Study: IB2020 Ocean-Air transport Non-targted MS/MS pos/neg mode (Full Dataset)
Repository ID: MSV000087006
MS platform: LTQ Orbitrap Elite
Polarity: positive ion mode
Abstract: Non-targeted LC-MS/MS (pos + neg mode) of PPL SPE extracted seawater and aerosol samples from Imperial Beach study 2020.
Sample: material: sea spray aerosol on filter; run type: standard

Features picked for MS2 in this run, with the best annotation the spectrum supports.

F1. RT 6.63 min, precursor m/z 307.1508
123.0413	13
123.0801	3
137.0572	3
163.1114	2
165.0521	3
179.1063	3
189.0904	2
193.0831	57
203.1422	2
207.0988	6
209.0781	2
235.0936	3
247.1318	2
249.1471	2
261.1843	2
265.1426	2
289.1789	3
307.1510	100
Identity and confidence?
Ion C15H24NaO5+, likely [M+Na]+ of C15H24O5; structure open. Estimated probability 0.98.
Peak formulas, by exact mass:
137.0572: C6H10NaO2+ (C9H14O3 lost)
165.0521: C7H10NaO3+ (C8H14O2 lost)
179.1063: C11H15O2+ (C4H9NaO3 lost)
193.0831: C9H14NaO3+ (C6H10O2 lost)
207.0988: C10H16NaO3+ (C5H8O2 lost)
235.0936: C11H16NaO4+ (C4H8O lost)
307.1510: precursor

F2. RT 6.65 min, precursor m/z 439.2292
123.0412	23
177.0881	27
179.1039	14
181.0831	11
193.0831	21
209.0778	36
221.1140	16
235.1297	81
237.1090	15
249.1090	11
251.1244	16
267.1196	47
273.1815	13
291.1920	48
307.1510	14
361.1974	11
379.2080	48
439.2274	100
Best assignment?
Ion C21H36NaO8+, likely [M+Na]+ of C21H36O8; structure open. Estimated probability 0.95.
Peak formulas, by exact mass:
177.0881: C9H14NaO2+
179.1039: C9H16NaO2+
181.0831: C8H14NaO3+
193.0831: C9H14NaO3+
209.0778: C9H14NaO4+
221.1140: C11H18NaO3+
235.1297: C12H20NaO3+
237.1090: C11H18NaO4+
249.1090: C12H18NaO4+ (C9H18O4 lost)
251.1244: C12H20NaO4+ (C9H16O4 lost)
267.1196: C12H20NaO5+ (C9H16O3 lost)
273.1815: C16H26NaO2+ (C5H10O6 lost)
291.1920: C16H28NaO3+ (C5H8O5 lost)
307.1510: C15H24NaO5+ (C6H12O3 lost)
379.2080: C19H32NaO6+ (C2H4O2 lost)
439.2274: precursor

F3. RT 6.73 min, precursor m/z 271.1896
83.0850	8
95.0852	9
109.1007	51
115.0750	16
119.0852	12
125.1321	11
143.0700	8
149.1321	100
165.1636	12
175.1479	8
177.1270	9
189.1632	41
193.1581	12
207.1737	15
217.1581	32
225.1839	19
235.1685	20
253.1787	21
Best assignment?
Ion C15H27O4+, likely [M+H]+ of C15H26O4; structure open. Estimated probability 0.91.
Peak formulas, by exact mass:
83.0850: C6H11+ (C9H16O4 lost)
95.0852: C7H11+ (C8H16O4 lost)
109.1007: C8H13+ (C7H14O4 lost)
115.0750: C6H11O2+ (C9H16O2 lost)
119.0852: C9H11+ (C6H16O4 lost)
125.1321: C9H17+ (C6H10O4 lost)
143.0700: C7H11O3+ (C8H16O lost)
149.1321: C11H17+ (C4H10O4 lost)
165.1636: C12H21+ (C3H6O4 lost)
175.1479: C13H19+ (C2H8O4 lost)
177.1270: C12H17O+ (C3H10O3 lost)
189.1632: C14H21+ (CH6O4 lost)
193.1581: C13H21O+ (C2H6O3 lost)
207.1737: C14H23O+ (CH2O2 + H2O lost)
217.1581: C15H21O+ (3 H2O lost)
225.1839: C14H25O2+ (CH2O2 lost)
235.1685: C15H23O2+ (2 H2O lost)
253.1787: C15H25O3+ (H2O lost)

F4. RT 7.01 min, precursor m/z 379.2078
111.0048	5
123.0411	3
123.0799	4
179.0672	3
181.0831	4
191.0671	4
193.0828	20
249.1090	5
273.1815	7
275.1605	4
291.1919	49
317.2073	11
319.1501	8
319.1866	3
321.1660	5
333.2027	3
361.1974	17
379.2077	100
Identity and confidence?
Ion C19H32NaO6+, likely [M+Na]+ of C19H32O6; structure open. Estimated probability 0.94.
Peak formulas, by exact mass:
111.0048: C3H4NaO3+
179.0672: C8H12NaO3+
181.0831: C8H14NaO3+ (C11H18O3 lost)
191.0671: C9H12NaO3+ (C10H20O3 lost)
193.0828: C9H14NaO3+ (C10H18O3 lost)
249.1090: C12H18NaO4+ (C7H14O2 lost)
273.1815: C16H26NaO2+ (C3H6O4 lost)
275.1605: C15H24NaO3+ (C4H8O3 lost)
291.1919: C16H28NaO3+ (C3H4O3 lost)
317.2073: C18H30NaO3+ (CH2O3 lost)
319.1501: C16H24NaO5+ (C3H8O lost)
319.1866: C17H28NaO4+ (C2H4O2 lost)
321.1660: C16H26NaO5+ (C3H6O lost)
333.2027: C18H30NaO4+ (CH2O2 lost)
361.1974: C19H30NaO5+ (H2O lost)
379.2077: precursor
Possible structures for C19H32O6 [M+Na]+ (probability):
CC1CCCC2(C)OC2CCOC(=O)CC(O)C(C)C(=O)C(C)C1O (0.14)
CC1CCCC2OC2CCOC(=O)CC(O)C(C)(C)C(=O)C(C)C1O (0.09)
Octalactin A, CC(C)C(O)CC1OC1(C)C(=O)C(C)C1CCC(C)C(O)CC(=O)O1 (0.08)
CCC1OC(=O)CC(O)C(C)C(O)C(C)CC(C)C(=O)C=CC1(C)O (in silico) (0.03)
other (0.66)

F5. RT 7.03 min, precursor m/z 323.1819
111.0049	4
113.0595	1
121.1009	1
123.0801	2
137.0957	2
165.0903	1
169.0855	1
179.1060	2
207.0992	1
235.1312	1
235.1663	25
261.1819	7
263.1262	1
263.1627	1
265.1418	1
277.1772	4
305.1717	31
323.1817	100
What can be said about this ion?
Ion C16H28NaO5+, likely [M+Na]+ of C16H28O5; structure open. Estimated probability 0.93.
Peak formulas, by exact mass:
111.0049: C3H4NaO3+
113.0595: C6H9O2+
137.0957: C9H13O+ (C7H15NaO4 lost)
179.1060: C11H15O2+ (C5H13NaO3 lost)
235.1663: C13H24NaO2+ (C3H4O3 lost)
261.1819: C15H26NaO2+ (CH2O3 lost)
277.1772: C15H26NaO3+ (CH2O2 lost)
305.1717: C16H26NaO4+ (H2O lost)
323.1817: precursor

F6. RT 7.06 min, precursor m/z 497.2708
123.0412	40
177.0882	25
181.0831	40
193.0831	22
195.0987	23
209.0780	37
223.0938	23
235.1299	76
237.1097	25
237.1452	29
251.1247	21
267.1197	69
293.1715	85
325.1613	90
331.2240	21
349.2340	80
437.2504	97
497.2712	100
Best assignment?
Ion C24H42NaO9+, likely [M+Na]+ of C24H42O9; structure open. Estimated probability 0.96.
Peak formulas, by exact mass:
177.0882: C9H14NaO2+
181.0831: C8H14NaO3+
193.0831: C9H14NaO3+
195.0987: C9H16NaO3+
209.0780: C9H14NaO4+
223.0938: C10H16NaO4+
235.1299: C12H20NaO3+
237.1452: C12H22NaO3+
251.1247: C12H20NaO4+
267.1197: C12H20NaO5+
293.1715: C15H26NaO4+
437.2504: C22H38NaO7+ (C2H4O2 lost)
497.2712: precursor

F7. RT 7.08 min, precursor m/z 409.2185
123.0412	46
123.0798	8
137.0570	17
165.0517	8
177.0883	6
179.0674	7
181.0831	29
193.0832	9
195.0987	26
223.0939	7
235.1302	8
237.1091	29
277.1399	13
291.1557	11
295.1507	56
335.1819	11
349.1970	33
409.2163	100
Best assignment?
Ion C20H34NaO7+, likely [M+Na]+ of C20H34O7; structure open. Estimated probability 0.94.
Peak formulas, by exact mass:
137.0570: C6H10NaO2+
165.0517: C7H10NaO3+
177.0883: C9H14NaO2+
179.0674: C8H12NaO3+
181.0831: C8H14NaO3+
193.0832: C9H14NaO3+
195.0987: C9H16NaO3+
223.0939: C10H16NaO4+ (C10H18O3 lost)
235.1302: C12H20NaO3+ (C8H14O4 lost)
237.1091: C11H18NaO4+ (C9H16O3 lost)
277.1399: C14H22NaO4+ (C6H12O3 lost)
291.1557: C15H24NaO4+ (C5H10O3 lost)
295.1507: C14H24NaO5+ (C6H10O2 lost)
349.1970: C18H30NaO5+ (C2H4O2 lost)
409.2163: precursor

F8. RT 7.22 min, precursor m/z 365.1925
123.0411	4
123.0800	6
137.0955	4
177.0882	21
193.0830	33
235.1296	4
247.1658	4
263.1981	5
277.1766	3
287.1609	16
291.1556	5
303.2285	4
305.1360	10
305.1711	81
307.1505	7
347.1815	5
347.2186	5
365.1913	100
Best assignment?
Ion C18H30NaO6+, likely [M+Na]+ of C18H30O6; structure open. Estimated probability 0.95.
Peak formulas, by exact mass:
137.0955: C9H13O+
177.0882: C9H14NaO2+ (C9H16O4 lost)
193.0830: C9H14NaO3+ (C9H16O3 lost)
235.1296: C12H20NaO3+ (C6H10O3 lost)
247.1658: C14H24NaO2+ (C4H6O4 lost)
277.1766: C15H26NaO3+ (C3H4O3 lost)
287.1609: C16H24NaO3+ (C2H6O3 lost)
291.1556: C15H24NaO4+ (C3H6O2 lost)
305.1360: C15H22NaO5+ (C3H8O lost)
305.1711: C16H26NaO4+ (C2H4O2 lost)
307.1505: C15H24NaO5+ (C3H6O lost)
347.1815: C18H28NaO5+ (H2O lost)
365.1913: precursor
